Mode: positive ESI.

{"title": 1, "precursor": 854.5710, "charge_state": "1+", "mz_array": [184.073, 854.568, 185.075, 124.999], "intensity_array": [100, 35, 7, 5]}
Lipid PC 42:10 (C50H80NO8P, [M+H]+); chains and positions are not fixed. It comes off at 12.6 min.
Annotated peaks: 124.999 C2H6O4P+; 854.568 C50H81NO8P+ precursor

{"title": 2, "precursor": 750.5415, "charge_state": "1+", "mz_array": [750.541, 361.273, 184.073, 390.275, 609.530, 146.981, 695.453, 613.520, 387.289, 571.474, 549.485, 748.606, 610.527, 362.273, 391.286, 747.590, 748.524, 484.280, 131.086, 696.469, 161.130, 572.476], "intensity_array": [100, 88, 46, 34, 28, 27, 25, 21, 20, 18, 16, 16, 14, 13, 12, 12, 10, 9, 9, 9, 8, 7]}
The ion is C43H77NO7P+. Class: Glycerophospholipids. It comes off at 12.1 min.
Annotated peaks: 184.073 C5H15NO4P+; 361.273 C23H37O3+; 391.286 C27H37NO+•; 484.280 C25H43NO6P+; 549.485 C35H65O4+; 609.530 C38H74O3P+; 610.527 C37H73NO3P+; 750.541 C43H77NO7P+ precursor

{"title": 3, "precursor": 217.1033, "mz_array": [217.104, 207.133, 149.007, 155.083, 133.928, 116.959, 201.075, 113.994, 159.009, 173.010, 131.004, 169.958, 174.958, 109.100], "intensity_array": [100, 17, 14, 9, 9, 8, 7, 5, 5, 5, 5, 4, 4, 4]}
No confident match or formula. It comes off at 10.5 min.

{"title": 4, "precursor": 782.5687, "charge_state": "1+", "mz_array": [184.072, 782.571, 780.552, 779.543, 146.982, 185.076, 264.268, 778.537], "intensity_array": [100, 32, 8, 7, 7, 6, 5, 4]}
[M+Na]+ of PC 34:1, C42H82NO8P; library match, given at the level the spectrum supports. Belongs to phosphatidylcholine. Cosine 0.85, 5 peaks. It comes off at 10.9 min.
Annotated peaks: 146.982 C2H5NaO4P+; 782.571 C42H82NNaO8P+ precursor

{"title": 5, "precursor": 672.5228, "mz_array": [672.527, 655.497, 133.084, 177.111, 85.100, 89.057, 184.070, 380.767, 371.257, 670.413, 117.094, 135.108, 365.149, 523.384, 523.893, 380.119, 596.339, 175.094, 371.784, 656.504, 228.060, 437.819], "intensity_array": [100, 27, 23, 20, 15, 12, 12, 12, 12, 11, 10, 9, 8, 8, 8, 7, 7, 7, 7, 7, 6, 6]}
No annotation. It comes off at 10.4 min.

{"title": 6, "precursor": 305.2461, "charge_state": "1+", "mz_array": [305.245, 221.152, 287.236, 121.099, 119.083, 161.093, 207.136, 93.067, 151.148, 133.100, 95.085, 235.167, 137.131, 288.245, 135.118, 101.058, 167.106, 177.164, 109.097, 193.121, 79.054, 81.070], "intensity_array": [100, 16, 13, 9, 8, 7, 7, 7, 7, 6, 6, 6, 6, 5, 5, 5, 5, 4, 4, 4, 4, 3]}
The ion is C20H33O2+. It comes off at 10.4 min.
Annotated peaks: 79.054 C6H7+; 81.070 C6H9+; 95.085 C7H11+; 133.100 C10H13+; 137.131 C10H17+; 151.148 C11H19+; 167.106 C10H15O2+; 193.121 C12H17O2+; 207.136 C13H19O2+ (loss of C7H14); 221.152 C14H21O2+ (loss of C6H12); 235.167 C15H23O2+ (loss of C5H10); 287.236 C20H31O+ (loss of H2O); 288.245 C20H32O+•; 305.245 C20H33O2+ precursor

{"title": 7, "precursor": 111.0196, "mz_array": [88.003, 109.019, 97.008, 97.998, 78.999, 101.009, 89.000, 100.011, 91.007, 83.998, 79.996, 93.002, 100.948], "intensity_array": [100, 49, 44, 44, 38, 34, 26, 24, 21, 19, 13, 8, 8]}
Unknown. It comes off at 10.8 min.

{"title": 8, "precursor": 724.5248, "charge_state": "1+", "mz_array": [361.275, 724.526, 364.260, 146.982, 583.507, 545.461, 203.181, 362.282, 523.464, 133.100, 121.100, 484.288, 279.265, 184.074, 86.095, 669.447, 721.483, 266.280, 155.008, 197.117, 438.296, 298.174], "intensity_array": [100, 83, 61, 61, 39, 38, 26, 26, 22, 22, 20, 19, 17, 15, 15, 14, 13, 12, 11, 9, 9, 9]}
The ion is C41H75NO7P+. Class: Glycerophospholipids. It comes off at 11.7 min.
Annotated peaks: 86.095 C5H12N+; 121.100 C9H13+; 133.100 C10H13+; 146.982 C4H4O4P+; 184.074 C12H10NO+; 197.117 C11H17O3+; 279.265 C19H35O+; 298.174 C12H29NO5P+; 361.275 C26H35N+•; 362.282 C26H36N+; 438.296 C21H45NO6P+; 583.507 C39H67O3+; 724.526 C41H75NO7P+ precursor

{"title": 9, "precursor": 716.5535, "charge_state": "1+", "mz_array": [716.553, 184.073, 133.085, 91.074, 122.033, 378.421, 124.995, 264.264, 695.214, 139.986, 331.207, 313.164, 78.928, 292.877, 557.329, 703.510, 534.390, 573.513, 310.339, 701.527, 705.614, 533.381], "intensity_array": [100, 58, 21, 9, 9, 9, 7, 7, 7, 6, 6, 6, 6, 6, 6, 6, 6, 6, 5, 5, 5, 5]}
[M+H]+ of PC O-32:2, C40H78NO7P (rule-based lipid annotation). It comes off at 10.3 min.
Annotated peaks: 91.074 C4H11O2+; 184.073 C5H15NO4P+; 534.390 C28H57NO6P+; 716.553 C40H79NO7P+ precursor

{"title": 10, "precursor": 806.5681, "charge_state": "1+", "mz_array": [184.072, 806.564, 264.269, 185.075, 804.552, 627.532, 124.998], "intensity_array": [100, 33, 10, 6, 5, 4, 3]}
Ion C46H81NO8P+, likely [M+H]+ of C46H80NO8P; structure open. Class: Glycerophospholipids. It comes off at 11.1 min.
Annotated peaks: 184.072 C5H15NO4P+; 264.269 C18H34N+; 806.564 C46H81NO8P+ precursor

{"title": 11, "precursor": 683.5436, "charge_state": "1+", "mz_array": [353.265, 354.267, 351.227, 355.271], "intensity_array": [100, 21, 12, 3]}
The ion is C38H76NaO8+. It comes off at 10.3 min.

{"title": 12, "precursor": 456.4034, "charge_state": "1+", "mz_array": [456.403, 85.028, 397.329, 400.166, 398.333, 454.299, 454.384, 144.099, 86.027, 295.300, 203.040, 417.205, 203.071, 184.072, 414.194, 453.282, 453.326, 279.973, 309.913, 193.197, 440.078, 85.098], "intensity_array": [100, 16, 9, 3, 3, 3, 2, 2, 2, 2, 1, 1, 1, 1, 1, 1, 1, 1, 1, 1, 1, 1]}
The ion is C27H54NO4+. Class: Fatty Acyls. It comes off at 10.4 min.
Annotated peaks: 85.028 C4H5O2+; 397.329 C24H45O4+ (loss of C3H9N); 456.403 C27H54NO4+ precursor

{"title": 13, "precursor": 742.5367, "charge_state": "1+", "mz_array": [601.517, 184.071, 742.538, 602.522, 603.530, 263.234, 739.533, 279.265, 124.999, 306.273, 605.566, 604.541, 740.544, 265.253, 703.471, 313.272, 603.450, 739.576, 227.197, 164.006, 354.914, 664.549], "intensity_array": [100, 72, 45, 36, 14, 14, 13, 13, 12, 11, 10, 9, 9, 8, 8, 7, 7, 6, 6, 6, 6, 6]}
The ion is C41H77NO8P+. Class: Glycerophospholipids. It comes off at 11.7 min.
Annotated peaks: 124.999 C2H6O4P+; 184.071 C5H15NO4P+; 227.197 C14H27O2+; 263.234 C18H31O+; 279.265 C19H35O+; 313.272 C19H37O3+; 601.517 C39H69O4+; 603.530 C39H71O4+; 742.538 C41H77NO8P+ precursor

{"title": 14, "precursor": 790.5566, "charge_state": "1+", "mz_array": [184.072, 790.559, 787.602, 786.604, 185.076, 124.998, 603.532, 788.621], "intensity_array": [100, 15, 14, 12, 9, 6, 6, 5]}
Ion C42H81NO10P+, likely [M+H]+ of C42H80NO10P; structure open. Class: Glycerophospholipids. It comes off at 11.0 min.
Annotated peaks: 124.998 C2H6O4P+; 184.072 C5H15NO4P+; 603.532 C39H71O4+; 790.559 C42H81NO10P+ precursor

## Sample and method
Sample origin: Mus musculus
Mass spectrometer: maXis
Health: autism spectrum disorder model
Data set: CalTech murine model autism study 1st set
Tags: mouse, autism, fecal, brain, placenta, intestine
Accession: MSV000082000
